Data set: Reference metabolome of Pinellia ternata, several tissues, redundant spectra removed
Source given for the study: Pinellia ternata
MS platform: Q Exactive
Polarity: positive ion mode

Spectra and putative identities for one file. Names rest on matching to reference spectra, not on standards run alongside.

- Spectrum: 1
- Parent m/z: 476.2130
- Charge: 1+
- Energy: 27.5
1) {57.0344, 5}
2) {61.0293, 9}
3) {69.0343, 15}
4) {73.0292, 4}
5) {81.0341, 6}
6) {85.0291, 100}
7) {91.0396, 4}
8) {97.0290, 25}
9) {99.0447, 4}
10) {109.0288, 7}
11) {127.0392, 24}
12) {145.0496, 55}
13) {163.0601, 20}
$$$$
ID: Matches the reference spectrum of 2-(hydroxymethyl)-6-[[3,4,5-trihydroxy-6-(4-prop-2-enylphenoxy)oxan-2-yl]methoxy]oxane-3,4,5-triol. Formula C21H30O11, ion [M+NH4]+, structure C=CCc1ccc(OC2OC(COC3OC(CO)C(O)C(O)C3O)C(O)C(O)C2O)cc1. Isomers are not excluded.
Peak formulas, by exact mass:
  m/z 163.0601 C6H11O5+
  m/z 145.0496 C6H9O4+
  m/z 127.0392 C6H7O3+
  m/z 109.0288 C6H5O2+
  m/z 99.0447 C5H7O2+
  m/z 97.0290 C5H5O2+
  m/z 91.0396 C3H7O3+
  m/z 85.0291 C4H5O2+
  m/z 81.0341 C5H5O+
  m/z 73.0292 C3H5O2+
  m/z 69.0343 C4H5O+
  m/z 61.0293 C2H5O2+
  m/z 57.0344 C3H5O+

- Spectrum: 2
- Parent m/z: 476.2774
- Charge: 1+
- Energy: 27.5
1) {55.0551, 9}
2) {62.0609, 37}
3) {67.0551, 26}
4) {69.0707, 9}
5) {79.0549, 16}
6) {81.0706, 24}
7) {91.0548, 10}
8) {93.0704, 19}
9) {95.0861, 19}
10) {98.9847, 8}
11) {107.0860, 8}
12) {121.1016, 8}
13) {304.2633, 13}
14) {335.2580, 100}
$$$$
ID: LPE 18:3, C23H42NO7P, [M+H]+; lysophosphatidylethanolamine by its class-specific fragments.
Peak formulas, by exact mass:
  m/z 335.2580 C21H35O3+
  m/z 304.2633 C20H34NO+
  m/z 121.1016 C9H13+
  m/z 107.0860 C8H11+
  m/z 98.9847 H4O4P+
  m/z 95.0861 C7H11+
  m/z 93.0704 C7H9+
  m/z 91.0548 C7H7+
  m/z 81.0706 C6H9+
  m/z 79.0549 C6H7+
  m/z 69.0707 C5H9+
  m/z 67.0551 C5H7+
  m/z 62.0609 C2H8NO+
  m/z 55.0551 C4H7+

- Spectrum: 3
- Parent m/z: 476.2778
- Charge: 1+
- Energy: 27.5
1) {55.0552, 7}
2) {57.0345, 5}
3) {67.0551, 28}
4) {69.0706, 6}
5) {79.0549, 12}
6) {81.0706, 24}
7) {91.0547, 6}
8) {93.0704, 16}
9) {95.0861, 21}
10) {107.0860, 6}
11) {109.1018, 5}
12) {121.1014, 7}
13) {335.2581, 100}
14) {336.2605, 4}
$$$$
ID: [M+H]+ of LPE 18:3, C23H42NO7P (rule-based lipid annotation).
Peak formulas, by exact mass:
  m/z 335.2581 C21H35O3+
  m/z 121.1014 C9H13+
  m/z 109.1018 C8H13+
  m/z 107.0860 C8H11+
  m/z 95.0861 C7H11+
  m/z 93.0704 C7H9+
  m/z 91.0547 C7H7+
  m/z 81.0706 C6H9+
  m/z 79.0549 C6H7+
  m/z 69.0706 C5H9+
  m/z 67.0551 C5H7+
  m/z 57.0345 C3H5O+
  m/z 55.0552 C4H7+

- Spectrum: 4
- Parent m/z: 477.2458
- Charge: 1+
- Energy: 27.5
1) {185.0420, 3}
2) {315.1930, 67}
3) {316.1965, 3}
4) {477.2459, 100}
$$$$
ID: Likely formula C24H38O8 ([M+Na]+, ion C24H38NaO8+). Confidence 0.99.
Peak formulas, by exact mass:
  m/z 477.2459 C24H38NaO8+ precursor
  m/z 315.1930 C18H28NaO3+

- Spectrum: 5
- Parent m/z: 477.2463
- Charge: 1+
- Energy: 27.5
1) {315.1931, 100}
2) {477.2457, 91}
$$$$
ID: Likely formula C24H38O8 ([M+Na]+, ion C24H38NaO8+). Confidence 0.99.
Peak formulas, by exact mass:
  m/z 477.2457 C24H38NaO8+ precursor
  m/z 315.1931 C18H28NaO3+

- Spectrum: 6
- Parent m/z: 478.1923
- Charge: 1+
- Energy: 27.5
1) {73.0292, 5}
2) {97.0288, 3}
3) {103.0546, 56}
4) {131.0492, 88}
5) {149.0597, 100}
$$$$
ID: Likely formula C20H28O12 ([M+NH4]+, ion C20H32NO12+). Confidence 1.00.
Peak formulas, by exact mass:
  m/z 149.0597 C9H9O2+
  m/z 131.0492 C9H7O+
  m/z 103.0546 C8H7+
  m/z 73.0292 C3H5O2+

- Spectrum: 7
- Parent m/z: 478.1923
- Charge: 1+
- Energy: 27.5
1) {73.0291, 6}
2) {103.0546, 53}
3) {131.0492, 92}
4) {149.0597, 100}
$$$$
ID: Likely formula C20H28O12 ([M+NH4]+, ion C20H32NO12+). Confidence 1.00.
Peak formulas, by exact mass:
  m/z 149.0597 C9H9O2+
  m/z 131.0492 C9H7O+
  m/z 103.0546 C8H7+
  m/z 73.0291 C3H5O2+

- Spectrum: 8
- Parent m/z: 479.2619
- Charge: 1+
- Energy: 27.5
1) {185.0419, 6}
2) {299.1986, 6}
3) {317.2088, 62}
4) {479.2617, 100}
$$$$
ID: Likely formula C24H40O8 ([M+Na]+, ion C24H40NaO8+). Confidence 0.99.
Peak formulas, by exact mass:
  m/z 479.2617 C24H40NaO8+ precursor
  m/z 317.2088 C18H30NaO3+
  m/z 299.1986 C18H28NaO2+
  m/z 185.0419 C6H10NaO5+

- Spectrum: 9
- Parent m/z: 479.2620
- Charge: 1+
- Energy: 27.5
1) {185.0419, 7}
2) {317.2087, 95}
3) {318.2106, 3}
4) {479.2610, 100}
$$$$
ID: Likely formula C24H40O8 ([M+Na]+, ion C24H40NaO8+). Confidence 0.99.
Peak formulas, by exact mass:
  m/z 479.2610 C24H40NaO8+ precursor
  m/z 317.2087 C18H30NaO3+
  m/z 185.0419 C6H10NaO5+

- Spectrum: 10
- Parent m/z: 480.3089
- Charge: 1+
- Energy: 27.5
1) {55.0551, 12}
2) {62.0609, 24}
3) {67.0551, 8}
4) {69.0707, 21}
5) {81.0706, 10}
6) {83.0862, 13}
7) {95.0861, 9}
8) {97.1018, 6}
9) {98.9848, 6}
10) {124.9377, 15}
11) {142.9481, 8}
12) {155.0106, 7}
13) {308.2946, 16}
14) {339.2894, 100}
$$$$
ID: Level 3: LPE 18:1 | C23H46NO7P | [M+H]+. Double-bond position and branching are not determined.
Peak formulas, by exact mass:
  m/z 339.2894 C21H39O3+
  m/z 308.2946 C20H38NO+
  m/z 155.0106 C3H8O5P+
  m/z 98.9848 H4O4P+
  m/z 97.1018 C7H13+
  m/z 95.0861 C7H11+
  m/z 83.0862 C6H11+
  m/z 81.0706 C6H9+
  m/z 69.0707 C5H9+
  m/z 67.0551 C5H7+
  m/z 62.0609 C2H8NO+
  m/z 55.0551 C4H7+

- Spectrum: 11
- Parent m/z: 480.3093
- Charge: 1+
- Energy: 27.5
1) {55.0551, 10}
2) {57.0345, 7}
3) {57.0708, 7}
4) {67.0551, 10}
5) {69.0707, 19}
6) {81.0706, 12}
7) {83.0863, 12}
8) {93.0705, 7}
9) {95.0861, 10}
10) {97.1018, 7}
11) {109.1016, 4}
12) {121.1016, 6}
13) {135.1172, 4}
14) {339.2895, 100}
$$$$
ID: [M+H]+ of LPE 18:1, C23H46NO7P (rule-based lipid annotation).
Peak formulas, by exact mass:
  m/z 339.2895 C21H39O3+
  m/z 135.1172 C10H15+
  m/z 121.1016 C9H13+
  m/z 109.1016 C8H13+
  m/z 97.1018 C7H13+
  m/z 95.0861 C7H11+
  m/z 93.0705 C7H9+
  m/z 83.0863 C6H11+
  m/z 81.0706 C6H9+
  m/z 69.0707 C5H9+
  m/z 67.0551 C5H7+
  m/z 57.0708 C4H9+
  m/z 57.0345 C3H5O+
  m/z 55.0551 C4H7+

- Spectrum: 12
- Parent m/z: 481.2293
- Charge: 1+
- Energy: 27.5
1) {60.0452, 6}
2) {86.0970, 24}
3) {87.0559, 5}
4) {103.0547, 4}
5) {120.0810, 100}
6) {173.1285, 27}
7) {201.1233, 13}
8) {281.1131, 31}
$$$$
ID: Likely formula C22H32N4O8 ([M+H]+, ion C22H33N4O8+). Likely class: Polypeptides. Confidence 0.99.
Ranked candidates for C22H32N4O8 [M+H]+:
  CC(C)CC(NC(=O)C(N)CO)C(=O)NC(Cc1ccccc1)C(=O)NC(CC(=O)O)C(=O)O (in silico), p=15%
  CCC(C)C(NC(=O)C(N)CO)C(=O)NC(Cc1ccccc1)C(=O)NC(CC(=O)O)C(=O)O (in silico), p=6%
  other, p=79%
Peak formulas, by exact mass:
  m/z 281.1131 C13H17N2O5+
  m/z 201.1233 C9H17N2O3+
  m/z 173.1285 C8H17N2O2+
  m/z 120.0810 C8H10N+
  m/z 87.0559 C3H7N2O+
  m/z 86.0970 C5H12N+
  m/z 60.0452 C2H6NO+

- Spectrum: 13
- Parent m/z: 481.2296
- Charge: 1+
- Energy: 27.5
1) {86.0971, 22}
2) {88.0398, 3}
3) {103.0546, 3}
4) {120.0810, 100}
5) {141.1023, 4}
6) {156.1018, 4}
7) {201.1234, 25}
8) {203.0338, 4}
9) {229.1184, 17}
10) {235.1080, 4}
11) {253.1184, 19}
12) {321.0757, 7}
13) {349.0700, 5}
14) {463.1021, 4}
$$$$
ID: Likely formula C22H32N4O8 ([M+H]+, ion C22H33N4O8+). Likely class: Polypeptides. Confidence 0.97.
Peak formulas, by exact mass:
  m/z 253.1184 C12H17N2O4+
  m/z 235.1080 C12H15N2O3+
  m/z 229.1184 C10H17N2O4+
  m/z 201.1234 C9H17N2O3+
  m/z 120.0810 C8H10N+
  m/z 86.0971 C5H12N+

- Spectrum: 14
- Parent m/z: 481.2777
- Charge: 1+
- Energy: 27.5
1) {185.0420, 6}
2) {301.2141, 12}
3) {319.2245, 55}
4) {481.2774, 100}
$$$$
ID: Likely formula C24H42O8 ([M+Na]+, ion C24H42NaO8+). Confidence 0.97.
Peak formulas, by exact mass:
  m/z 481.2774 C24H42NaO8+ precursor
  m/z 319.2245 C18H32NaO3+
  m/z 301.2141 C18H30NaO2+
  m/z 185.0420 C6H10NaO5+

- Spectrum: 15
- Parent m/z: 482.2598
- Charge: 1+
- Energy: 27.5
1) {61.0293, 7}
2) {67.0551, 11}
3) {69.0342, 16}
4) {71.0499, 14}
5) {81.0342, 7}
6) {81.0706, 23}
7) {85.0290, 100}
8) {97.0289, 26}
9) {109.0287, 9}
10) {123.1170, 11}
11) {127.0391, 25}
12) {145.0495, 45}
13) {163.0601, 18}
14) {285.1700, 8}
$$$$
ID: Likely formula C21H36O11 ([M+NH4]+, ion C21H40NO11+). Likely class: Organooxygen compounds. Confidence 0.97.
Peak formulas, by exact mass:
  m/z 285.1700 C15H25O5+
  m/z 163.0601 C6H11O5+
  m/z 145.0495 C6H9O4+
  m/z 127.0391 C6H7O3+
  m/z 123.1170 C9H15+
  m/z 109.0287 C6H5O2+
  m/z 97.0289 C5H5O2+
  m/z 85.0290 C4H5O2+
  m/z 81.0706 C6H9+
  m/z 81.0342 C5H5O+
  m/z 71.0499 C4H7O+
  m/z 69.0342 C4H5O+
  m/z 67.0551 C5H7+
  m/z 61.0293 C2H5O2+

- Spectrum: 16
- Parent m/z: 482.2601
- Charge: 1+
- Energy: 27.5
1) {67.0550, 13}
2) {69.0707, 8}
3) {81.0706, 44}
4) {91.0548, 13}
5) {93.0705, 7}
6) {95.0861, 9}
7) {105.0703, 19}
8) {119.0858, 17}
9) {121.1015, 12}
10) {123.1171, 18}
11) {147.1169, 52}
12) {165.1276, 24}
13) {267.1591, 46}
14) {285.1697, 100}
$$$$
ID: Likely formula C21H36O11 ([M+NH4]+, ion C21H40NO11+). Confidence 0.93.
Peak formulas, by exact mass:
  m/z 285.1697 C15H25O5+
  m/z 165.1276 C11H17O+
  m/z 147.1169 C11H15+
  m/z 123.1171 C9H15+
  m/z 121.1015 C9H13+
  m/z 119.0858 C9H11+
  m/z 105.0703 C8H9+
  m/z 95.0861 C7H11+
  m/z 93.0705 C7H9+
  m/z 91.0548 C7H7+
  m/z 81.0706 C6H9+
  m/z 69.0707 C5H9+
  m/z 67.0550 C5H7+

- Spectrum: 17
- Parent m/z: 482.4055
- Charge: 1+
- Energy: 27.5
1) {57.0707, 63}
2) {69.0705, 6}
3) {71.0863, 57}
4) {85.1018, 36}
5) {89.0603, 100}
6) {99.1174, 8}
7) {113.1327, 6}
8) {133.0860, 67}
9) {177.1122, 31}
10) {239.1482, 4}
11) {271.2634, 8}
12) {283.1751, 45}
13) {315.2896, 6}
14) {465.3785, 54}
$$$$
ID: Likely formula C25H52O7 ([M+NH4]+, ion C25H56NO7+). Confidence 0.92.
Ranked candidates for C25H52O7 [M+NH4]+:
  CCCCCCCCCCCCCOCCOCCOCCOCCOCCOCCO, p=30%
  CC(C)CCCCCCCCCCOCCOCCOCCOCCOCCOCCO, p=10%
  other, p=60%
Peak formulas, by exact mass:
  m/z 465.3785 C25H53O7+
  m/z 283.1751 C12H27O7+
  m/z 113.1327 C8H17+
  m/z 99.1174 C7H15+
  m/z 85.1018 C6H13+
  m/z 71.0863 C5H11+
  m/z 69.0705 C5H9+
  m/z 57.0707 C4H9+

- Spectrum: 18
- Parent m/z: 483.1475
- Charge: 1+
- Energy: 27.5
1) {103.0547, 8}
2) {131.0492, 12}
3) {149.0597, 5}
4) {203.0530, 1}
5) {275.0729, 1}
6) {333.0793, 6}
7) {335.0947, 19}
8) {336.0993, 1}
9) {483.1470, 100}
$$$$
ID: Likely formula C20H28O12 ([M+Na]+, ion C20H28NaO12+). Likely class: Fatty Acyls. Confidence 0.99.
Peak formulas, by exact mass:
  m/z 483.1470 C20H28NaO12+ precursor
  m/z 335.0947 C11H20NaO10+
  m/z 333.0793 C11H18NaO10+
  m/z 203.0530 C6H12NaO6+
  m/z 149.0597 C9H9O2+
  m/z 131.0492 C9H7O+
  m/z 103.0547 C8H7+

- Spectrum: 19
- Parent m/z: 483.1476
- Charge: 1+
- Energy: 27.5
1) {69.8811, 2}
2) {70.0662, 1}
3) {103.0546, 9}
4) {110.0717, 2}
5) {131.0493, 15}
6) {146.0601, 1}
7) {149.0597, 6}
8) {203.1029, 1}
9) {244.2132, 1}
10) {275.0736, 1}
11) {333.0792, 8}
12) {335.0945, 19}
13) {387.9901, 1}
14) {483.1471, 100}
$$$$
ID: Likely formula C20H28O12 ([M+Na]+, ion C20H28NaO12+). Confidence 0.98.
Peak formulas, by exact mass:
  m/z 483.1471 C20H28NaO12+ precursor
  m/z 335.0945 C11H20NaO10+
  m/z 333.0792 C11H18NaO10+
  m/z 275.0736 C9H16NaO8+
  m/z 149.0597 C9H9O2+
  m/z 131.0493 C9H7O+
  m/z 103.0546 C8H7+

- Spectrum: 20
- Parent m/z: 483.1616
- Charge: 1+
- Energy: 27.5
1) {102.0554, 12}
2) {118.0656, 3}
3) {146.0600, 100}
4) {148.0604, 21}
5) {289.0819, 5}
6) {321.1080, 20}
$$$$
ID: Likely formula C21H26N2O11 ([M+H]+, ion C21H27N2O11+). Likely class: Carboxylic acids and derivatives. Confidence 0.98.
Ranked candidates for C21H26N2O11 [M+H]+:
  O=C(O)CCC(NC(=O)Cc1c[nH]c2cc(OC3OC(CO)C(O)C(O)C3O)ccc12)C(=O)O (in silico), p=6%
  O=C(O)CCC(NC(=O)Cc1c[nH]c2ccc(OC3OC(CO)C(O)C(O)C3O)cc12)C(=O)O (in silico), p=6%
  other, p=88%
Peak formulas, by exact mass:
  m/z 321.1080 C15H17N2O6+
  m/z 289.0819 C14H13N2O5+
  m/z 148.0604 C5H10NO4+
  m/z 146.0600 C9H8NO+
  m/z 102.0554 C4H8NO2+
